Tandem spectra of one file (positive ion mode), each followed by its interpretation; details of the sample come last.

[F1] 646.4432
67.0551 [0.11] C5H7+, 79.0550 [0.09] C6H7+, 81.0705 [0.09] C6H9+, 83.0611 [0.09] C4H7N2+, 91.0548 [0.05] C7H7+, 93.0705 [0.08] C7H9+, 95.0609 [0.58] C5H7N2+, 95.0861 [0.07] C7H11+, 105.0703 [0.05] C8H9+, 112.0874 [0.15] C5H10N3+, 113.0715 [0.04] C5H9N2O+, 304.2018 [0.05], 307.2276 [0.05] C19H31O3+, 646.4423 [1.00] C36H60N3O7+ precursor
Call: Composition C36H60N3O7+; not identified further. (p = 0.90). Energy setting: 27.5.

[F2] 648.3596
67.0551 [0.61] C5H7+, 81.0342 [0.23] C5H5O+, 81.0706 [0.16] C6H9+, 95.0498 [0.22] C6H7O+, 109.1016 [0.49] C8H13+, 112.0397 [0.41] C5H6NO2+, 114.0554 [0.17] C5H8NO2+, 123.0444 [0.27] C7H7O2+, 140.0707 [0.83] C7H10NO2+, 158.0813 [0.63] C7H12NO3+, 173.1175 [0.29] C9H17O3+, 176.0919 [1.00] C7H14NO4+, 299.1489 [0.18] C15H23O6+, 492.2442 [0.39] C22H38NO11+
Call: Composition C31H54NO13+; not identified further. (p = 0.96). Energy setting: 27.5.

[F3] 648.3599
67.0551 [0.30] C5H7+, 79.0550 [0.21] C6H7+, 81.0343 [0.21] C5H5O+, 81.0707 [0.33] C6H9+, 93.0705 [0.19] C7H9+, 95.0498 [0.25] C6H7O+, 112.0398 [0.44] C5H6NO2+, 123.0444 [0.30] C7H7O2+, 140.0708 [0.89] C7H10NO2+, 158.0814 [0.72] C7H12NO3+, 176.0920 [1.00] C7H14NO4+, 275.2006 [0.19] C18H27O2+, 532.2756 [0.30] C25H42NO11+, 630.3495 [0.19] C31H52NO12+ (H2O lost)
Call: Composition C31H54NO13+; not identified further. (p = 0.96). Energy setting: 27.5.

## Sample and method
Study organism: Lycium chinense
Acquired on: Q Exactive
Title: Reference metabolome of Lycium chinense, several tissues, redundant spectra removed
